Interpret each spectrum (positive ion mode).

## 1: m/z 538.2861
227.1641:999[C13H23O3+] 123.1171:582[C9H15+] 167.1068:580[C10H15O2+] 209.1537:382[C13H21O2+] 121.1014:344[C9H13+] 191.1433:260[C13H19O+] 151.1120:249[C10H15O+] 85.0291:226[C4H5O2+] 133.1012:226[C10H13+] 149.0963:198[C10H13O+]
C24H44NO12+; most likely C24H40O12 as [M+NH4]+. No structure assigned. Energy setting: 27.5.

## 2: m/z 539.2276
137.0597:999[C8H9O2+] 479.2064:963[C28H31O7+ loss of C2H4O2] 81.0706:912[C6H9+] 419.1854:713[C26H27O5+] 109.0652:429[C7H9O+] 401.1750:410[C26H25O4+] 461.1957:349[C28H29O6+ loss of C2H6O3] 171.0805:319[C12H11O+] 235.1121:273[C17H15O+] 123.0807:259[C8H11O+]
Composition C30H35O9+; not identified further. Energy setting: 27.5.

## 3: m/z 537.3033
537.3040:999[C27H46NaO9+ (precursor)] 203.0533:5[C6H12NaO6+] 259.0798:5[C9H16NaO7+] 449.2671:5
Composition C27H46NaO9+; not identified further. Energy setting: 27.5.

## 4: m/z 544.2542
431.1855:999[C27H27O5+] 137.0598:754[C8H9O2+] 81.0706:599[C6H9+] 467.2072:348[C27H31O7+ loss of C2H7NO2] 491.2062:341[C29H31O7+ loss of 2 H2O + NH3] 509.2173:284[C29H33O8+ loss of H2O + NH3] 463.2116:260[C28H31O6+ loss of CH7NO3] 483.2374:237[C28H35O7+ loss of CH3NO2] 355.1540:216[C21H23O5+] 109.0652:213[C7H9O+]
C29H38NO9+; most likely C29H34O9 as [M+NH4]+. No structure assigned. Energy setting: 27.5.

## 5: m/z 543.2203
543.2197:999[C27H36NaO10+ (precursor)] 107.0495:174[C7H7O+] 186.0652:113[C10H11NaO2+•] 163.0753:109[C10H11O2+] 201.0370:48[C6H10NaO6+] 185.0420:32[C6H10NaO5+] 363.1563:26[C21H24NaO4+] 178.0989:24[C11H14O2+•] 113.0213:19[C3H6NaO3+] 203.0524:17[C6H12NaO6+]
C27H36NaO10+; most likely C27H36O10 as [M+Na]+. No structure assigned. Energy setting: 27.5.
Possible structures for C27H36O10 [M+Na]+ (probability): CC=Cc1ccc(OC(C)C(OC2OC(CO)C(O)C(O)C2O)c2ccc(OC)c(OC)c2)c(OC)c1 (in silico) (14%); not listed (86%)

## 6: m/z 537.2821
537.2822:999[C30H42NaO7+ (precursor)] 407.2553:149[C25H36NaO3+] 449.2664:86[C27H38NaO4+ loss of C3H4O3] 105.0339:44[C7H5O+] 475.2814:35[C29H40NaO4+ loss of CH2O3] 457.2718:13[C29H38NaO3+ loss of CH4O4] 519.2709:13 437.1570:12[C23H26NaO7+] 408.2598:11 300.0626:10
C30H42NaO7+; most likely C30H42O7 as [M+Na]+. No structure assigned. Energy setting: 27.5.

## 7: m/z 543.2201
543.2198:999[C27H36NaO10+ (precursor)] 107.0495:195[C7H7O+] 163.0754:121[C10H11O2+] 186.0652:100[C10H11NaO2+•] 201.0369:34[C6H10NaO6+] 178.0988:30[C11H14O2+•] 185.0421:26[C6H10NaO5+] 95.0108:17[C3H4NaO2+] 135.0807:16[C9H11O+] 363.1565:16[C21H24NaO4+]
C27H36NaO10+; most likely C27H36O10 as [M+Na]+. No structure assigned. Energy setting: 27.5.
Possible structures for C27H36O10 [M+Na]+ (probability): CC=Cc1ccc(OC(C)C(OC2OC(CO)C(O)C(O)C2O)c2ccc(OC)c(OC)c2)c(OC)c1 (in silico) (14%); not listed (86%)

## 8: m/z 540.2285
135.0805:999[C9H11O+] 163.0754:848[C10H11O2+] 181.0859:487[C10H13O3+] 107.0859:420[C8H11+] 199.0966:259[C10H15O4+] 85.0291:145[C4H5O2+] 91.0547:95[C7H7+] 117.0702:88[C9H9+] 79.0549:73[C6H7+] 97.0287:68[C5H5O2+]
C22H38NO14+; most likely C22H34O14 as [M+NH4]+. No structure assigned. Likely class: Prenol lipids. Energy setting: 27.5.

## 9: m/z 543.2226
543.2210:999[C29H35O10+ (precursor)] 507.2018:960[C29H31O8+ loss of 2 H2O] 481.2221:912[C28H33O7+ loss of CH2O3] 495.2013:896[C28H31O8+ loss of CH4O2] 463.2119:623[C28H31O6+ loss of CH4O4] 525.2118:440[C29H33O9+ loss of H2O] 91.0548:285[C7H7+] 105.0704:261[C8H9+] 449.1960:260[C27H29O6+ loss of C2H6O4] 161.0962:241[C11H13O+]
Composition C29H35O10+; not identified further. Energy setting: 27.5.

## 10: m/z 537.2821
537.2827:999[C30H42NaO7+ (precursor)] 407.2556:434[C25H36NaO3+] 449.2663:359[C27H38NaO4+ loss of C3H4O3] 421.2715:242[C26H38NaO3+] 475.2815:100[C29H40NaO4+ loss of CH2O3] 405.2765:69[C26H38NaO2+] 519.2725:55[C30H40NaO6+ loss of H2O] 493.2928:50[C29H42NaO5+ loss of CO2] 447.2507:37[C27H36NaO4+ loss of C3H6O3] 408.2588:35
C30H42NaO7+; most likely C30H42O7 as [M+Na]+. No structure assigned. Energy setting: 27.5.

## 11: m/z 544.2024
137.0597:999[C8H9O2+] 162.0677:408[C10H10O2+•] 161.0598:305[C10H9O2+] 329.1017:300 297.0759:236[C17H13O5+] 147.0440:227[C9H7O2+] 299.0912:209[C17H15O5+] 149.0600:178[C9H9O2+] 317.1016:176[C17H17O6+] 121.0650:171[C8H9O+]
C24H34NO13+; most likely C24H30O13 as [M+NH4]+. No structure assigned. Likely class: Lignan glycosides. Energy setting: 27.5.

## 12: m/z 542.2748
489.2277:999[C30H33O6+ loss of 2 H2O + NH3] 461.2318:615[C29H33O5+ loss of CH7NO3] 471.2166:328[C30H31O5+ loss of H9NO3] 425.2117:243[C29H29O3+] 507.2387:224[C30H35O7+ loss of H2O + NH3] 445.2381:219[C29H33O4+ loss of CH7NO4] 463.2488:196[C29H35O5+ loss of CH5NO3] 105.0704:186[C8H9+] 91.0549:176[C7H7+] 161.0962:173[C11H13O+]
C30H40NO8+; most likely C30H36O8 as [M+NH4]+. No structure assigned. Energy setting: 27.5.

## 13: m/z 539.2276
137.0597:999[C8H9O2+] 479.2064:963[C28H31O7+ loss of C2H4O2] 81.0706:912[C6H9+] 419.1854:713[C26H27O5+] 109.0652:429[C7H9O+] 401.1750:410[C26H25O4+] 461.1957:349[C28H29O6+ loss of C2H6O3] 171.0805:319[C12H11O+] 235.1121:273[C17H15O+] 123.0807:259[C8H11O+]
Composition C30H35O9+; not identified further. Energy setting: 27.5.

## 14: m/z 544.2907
337.1797:999[C22H25O3+] 133.0650:288[C9H9O+] 393.2423:253[C26H33O3+] 93.0704:179[C7H9+] 95.0860:163[C7H11+] 239.1429:149[C17H19O+] 119.0860:140[C9H11+] 105.0703:138[C8H9+] 473.2325:131[C30H33O5+ loss of H9NO3] 223.1119:129[C16H15O+]
C30H42NO8+; most likely C30H38O8 as [M+NH4]+. No structure assigned. Energy setting: 27.5.

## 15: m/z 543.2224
499.2324:999[C28H35O8+ loss of CO2] 137.0597:378[C8H9O2+] 81.0697:348[C6H9+] 543.2222:329[C29H35O10+ (precursor)] 449.1958:312[C27H29O6+ loss of C2H6O4] 497.2172:305[C28H33O8+ loss of CH2O2] 143.0856:267[C11H11+] 109.0652:222[C7H9O+] 105.0703:201[C8H9+] 467.2067:200[C27H31O7+ loss of C2H4O3]
Composition C29H35O10+; not identified further. Energy setting: 27.5.

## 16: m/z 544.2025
137.0598:999[C8H9O2+] 162.0677:381[C10H10O2+•] 163.0756:299[C10H11O2+] 161.0594:265[C10H9O2+] 329.1017:243 147.0443:217[C9H7O2+] 299.0903:211 297.0760:209[C17H13O5+] 149.0596:188[C9H9O2+] 131.0495:157[C9H7O+]
C24H34NO13+; most likely C24H30O13 as [M+NH4]+. No structure assigned. Energy setting: 27.5.

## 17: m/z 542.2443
165.0912:999[C10H13O2+] 137.0961:976[C9H13O+] 109.1016:351[C8H13+] 201.1122:251[C10H17O4+] 345.1546:192[C16H25O8+] 183.1019:164[C10H15O3+] 67.0550:142[C5H7+] 327.1436:114 81.0706:78[C6H9+] 155.1067:77[C9H15O2+]
C22H40NO14+; most likely C22H36O14 as [M+NH4]+. No structure assigned. Energy setting: 27.5.

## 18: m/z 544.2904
337.1796:999[C22H25O3+] 133.0649:380[C9H9O+] 393.2426:214[C26H33O3+] 105.0704:148[C8H9+] 473.2308:118 93.0705:102[C7H9+] 95.0860:95[C7H11+] 119.0857:87[C9H11+] 491.2428:81[C30H35O6+ loss of 2 H2O + NH3] 83.0499:74[C5H7O+]
C30H42NO8+; most likely C30H38O8 as [M+NH4]+. No structure assigned. Energy setting: 27.5.

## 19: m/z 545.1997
545.1997:999[C26H34NaO11+ (precursor)] 185.0423:56[C6H10NaO5+] 437.1923:35 137.0599:33[C8H9O2+] 113.0213:32[C3H6NaO3+] 186.0653:30[C10H11NaO2+•] 455.2073:29 467.2075:26 107.0496:23[C7H7O+] 95.0108:21[C3H4NaO2+]
C26H34NaO11+; most likely C26H34O11 as [M+Na]+. No structure assigned. Energy setting: 27.5.
Possible structures for C26H34O11 [M+Na]+ (probability): CC=Cc1ccc(OC(COC2OC(CO)C(O)C(O)C2O)C(O)c2ccc(O)c(OC)c2)c(OC)c1 (in silico) (11%); C=CCc1ccc(OC(CO)C(OC2OC(CO)C(O)C(O)C2O)c2ccc(O)c(OC)c2)c(OC)c1 (in silico) (4%); not listed (85%)

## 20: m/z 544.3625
463.2843:999[C30H39O4+ loss of C2H11NO2] 403.2635:189 445.2738:183[C30H37O3+ loss of C2H13NO3] 95.0861:139[C7H11+] 207.1175:133[C16H15+] 323.2007:128[C22H27O2+] 481.2946:125[C30H41O5+ loss of C2H9NO] 464.2886:117 157.1012:116[C12H13+] 209.1325:100[C16H17+]
C32H50NO6+; most likely C32H46O6 as [M+NH4]+. No structure assigned. Energy setting: 27.5.

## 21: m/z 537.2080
85.0291:999[C4H5O2+] 97.0290:520[C5H5O2+] 145.0495:490[C6H9O4+] 133.0496:435[C5H9O4+] 73.0292:415[C3H5O2+] 69.0343:339[C4H5O+] 115.0394:312[C5H7O3+] 127.0392:309[C6H7O3+] 57.0344:285[C3H5O+] 55.0187:165[C3H3O+]
C25H33N2O11+; most likely C25H29NO11 as [M+NH4]+. No structure assigned. Energy setting: 27.5.
Possible structures for C25H29NO11 [M+NH4]+ (probability): N#CC(OC1OC(COC2OCC(O)C(O)C2O)C(O)C(O)C1O)c1cccc(Oc2ccccc2)c1 (in silico) (18%); not listed (82%)

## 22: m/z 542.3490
461.2686:999[C30H37O4+ loss of C2H11NO2] 401.2476:738 443.2578:327[C30H35O3+ loss of C2H13NO3] 419.2583:242 157.1013:195[C12H13+] 209.1324:147[C16H17+] 479.2784:134 83.0498:133[C5H7O+] 95.0860:129[C7H11+] 119.0856:126[C9H11+]
C32H48NO6+; most likely C32H44O6 as [M+NH4]+. No structure assigned. Energy setting: 27.5.

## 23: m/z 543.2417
543.2414:999[C24H40NaO12+ (precursor)] 411.1993:130[C19H32NaO8+] 335.0951:21[C11H20NaO10+] 125.0966:8[C8H13O+] 137.0598:8[C8H9O2+] 412.2043:8 317.0845:7[C11H18NaO9+] 453.1886:6 151.0389:5 175.0753:5
Composition C24H40NaO12+; not identified further. Energy setting: 27.5.

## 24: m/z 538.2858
191.1430:999[C13H19O+] 209.1537:486[C13H21O2+] 107.0860:417[C8H11+] 153.0908:216[C9H13O2+] 83.0498:209[C5H7O+] 133.1011:203[C10H13+] 85.0290:189[C4H5O2+] 69.0342:151[C4H5O+] 111.0805:114[C7H11O+] 151.1120:112[C10H15O+]
C24H40O12, [M+NH4]+: CC(C=CC1(O)C(C)CC(=O)CC1(C)C)OC1OC(COC2OCC(O)C(O)C2O)C(O)C(O)C1O or an isomer (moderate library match). Energy setting: 27.5.

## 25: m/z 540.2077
107.0495:999[C7H7O+] 69.0343:43[C4H5O+] 133.0496:35 115.0393:30 97.0290:26 87.0447:24 91.0547:24 85.0290:23 137.0599:23
C25H34NO12+; most likely C25H30O12 as [M+NH4]+. No structure assigned. Likely class: Benzene and substituted derivatives. Energy setting: 27.5.
Possible structures for C25H30O12 [M+NH4]+ (probability): O=C(OCc1ccccc1OC1OC(COC2OCC(O)(CO)C2O)C(O)C(O)C1O)c1ccccc1 (in silico) (12%); not listed (88%)

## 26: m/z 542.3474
461.2686:999[C30H37O4+ loss of C2H11NO2] 443.2581:753[C30H35O3+ loss of C2H13NO3] 417.2797:216[C29H37O2+] 401.2473:186 207.1171:152[C16H15+] 95.0860:144[C7H11+] 415.2628:139[C29H35O2+] 221.1324:137[C17H17+] 93.0703:108[C7H9+] 462.2717:108
C32H48NO6+; most likely C32H44O6 as [M+NH4]+. No structure assigned. Energy setting: 27.5.

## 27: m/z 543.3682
227.1277:999[C12H19O4+] 163.1118:565[C11H15O+] 93.0704:519[C7H9+] 135.1169:431[C10H15+] 79.0549:430[C6H7+] 95.0860:413[C7H11+] 543.3680:369[C33H51O6+ (precursor)] 67.0550:332[C5H7+] 107.0859:324[C8H11+] 81.0706:321[C6H9+]
Composition C33H51O6+; not identified further. Energy setting: 27.5.

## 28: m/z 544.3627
463.2842:999[C30H39O4+ loss of C2H11NO2] 445.2738:231[C30H37O3+ loss of C2H13NO3] 95.0861:104[C7H11+] 207.1170:100[C16H15+] 221.1326:91[C17H17+] 464.2870:86 157.1012:75[C12H13+] 323.1995:71 305.1892:67 155.0856:66[C12H11+]
C32H50NO6+; most likely C32H46O6 as [M+NH4]+. No structure assigned. Energy setting: 27.5.

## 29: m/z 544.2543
431.1853:999[C27H27O5+] 137.0598:828[C8H9O2+] 81.0706:740[C6H9+] 491.2058:490[C29H31O7+ loss of 2 H2O + NH3] 449.1960:298[C27H29O6+ loss of C2H9NO3] 109.0652:242[C7H9O+] 509.2174:216[C29H33O8+ loss of H2O + NH3] 265.1227:209[C18H17O2+] 355.1548:172[C21H23O5+] 473.1946:158
C29H38NO9+; most likely C29H34O9 as [M+NH4]+. No structure assigned. Energy setting: 27.5.

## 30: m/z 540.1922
199.0602:999[C9H11O5+] 140.0468:968[C7H8O3+•] 155.0702:451[C8H11O3+] 85.0291:287[C4H5O2+] 95.0497:204[C6H7O+] 121.0650:190[C8H9O+] 123.0443:169[C7H7O2+] 181.0495:160[C9H9O4+] 145.0493:118[C6H9O4+] 138.0913:88
Composition C21H34NO15+; not identified further. Energy setting: 27.5.

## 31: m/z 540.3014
211.1694:999[C13H23O2+] 137.0597:448[C8H9O2+] 193.1587:409[C13H21O+] 175.1483:375[C13H19+] 135.1170:273[C10H15+] 109.1017:259[C8H13+] 133.1013:201[C10H13+] 249.1122:191[C14H17O4+] 81.0706:182[C6H9+] 189.0917:170[C12H13O2+]
C24H46NO12+; most likely C24H42O12 as [M+NH4]+. No structure assigned. Energy setting: 27.5.

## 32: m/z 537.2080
85.0291:999[C4H5O2+] 97.0290:520[C5H5O2+] 145.0495:490[C6H9O4+] 133.0496:435[C5H9O4+] 73.0292:415[C3H5O2+] 69.0343:339[C4H5O+] 115.0394:312[C5H7O3+] 127.0392:309[C6H7O3+] 57.0344:285[C3H5O+] 55.0187:165[C3H3O+]
C25H33N2O11+; most likely C25H29NO11 as [M+NH4]+. No structure assigned. Energy setting: 27.5.
Possible structures for C25H29NO11 [M+NH4]+ (probability): N#CC(OC1OC(COC2OCC(O)C(O)C2O)C(O)C(O)C1O)c1cccc(Oc2ccccc2)c1 (in silico) (18%); not listed (82%)

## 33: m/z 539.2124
151.0392:999[C8H7O3+] 359.1491:554[C20H23O6+] 207.1018:252[C12H15O3+] 137.0598:171[C8H9O2+] 189.0912:168[C12H13O2+] 161.0598:161[C10H9O2+] 341.1399:151[C20H21O5+] 377.1587:133 153.0546:129[C8H9O3+] 151.0755:118[C9H11O2+]
C26H35O12+; most likely C26H34O12 as [M+H]+. No structure assigned. Energy setting: 27.5.

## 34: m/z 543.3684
543.3685:999[C33H51O6+ (precursor)] 67.0551:255[C5H7+] 525.3585:204[C33H49O5+ loss of H2O] 81.0706:203[C6H9+] 91.0548:185[C7H7+] 79.0550:183[C6H7+] 105.0703:179[C8H9+] 55.0551:173[C4H7+] 131.0858:168[C10H11+] 93.0704:159[C7H9+]
Composition C33H51O6+; not identified further. Energy setting: 27.5.

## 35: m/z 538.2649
163.0754:999[C10H11O2+] 107.0496:872[C7H7O+] 203.1067:330[C13H15O2+] 178.0989:277[C11H14O2+•] 341.1752:94[C21H25O4+] 135.0806:89[C9H11O+] 79.0549:61[C6H7+] 105.0703:51[C8H9+] 91.0546:50[C7H7+] 115.0545:50[C9H7+]
C27H40NO10+; most likely C27H36O10 as [M+NH4]+. No structure assigned. Energy setting: 27.5.

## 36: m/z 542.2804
183.1380:999[C11H19O2+] 165.1275:659[C11H17O+] 109.1015:340[C8H13+] 177.0912:303[C11H13O2+] 147.1168:286[C11H15+] 95.0861:256[C7H11+] 327.1799:223 81.0705:221[C6H9+] 85.0291:208[C4H5O2+] 107.0858:203[C8H11+]
C23H44NO13+; most likely C23H40O13 as [M+NH4]+. No structure assigned. Energy setting: 27.5.

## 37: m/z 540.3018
211.1694:999[C13H23O2+] 193.1589:519[C13H21O+] 175.1483:493[C13H19+] 135.1169:286[C10H15+] 133.1013:275[C10H13+] 95.0861:202[C7H11+] 177.0911:202[C11H13O2+] 85.0291:186[C4H5O2+] 137.0599:176[C8H9O2+] 109.1016:164[C8H13+]
C24H46NO12+; most likely C24H42O12 as [M+NH4]+. No structure assigned. Energy setting: 27.5.

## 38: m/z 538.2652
163.0755:999[C10H11O2+] 107.0496:796[C7H7O+] 203.1069:296[C13H15O2+] 178.0988:285[C11H14O2+•] 341.1743:89[C21H25O4+] 115.0546:76[C9H7+] 135.0806:74[C9H11O+] 91.0547:59[C7H7+] 79.0551:56[C6H7+] 103.0547:46[C8H7+]
C27H40NO10+; most likely C27H36O10 as [M+NH4]+. No structure assigned. Energy setting: 27.5.

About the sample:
Source given for the study: Schisandra chinensis
Instrument: Q Exactive
Data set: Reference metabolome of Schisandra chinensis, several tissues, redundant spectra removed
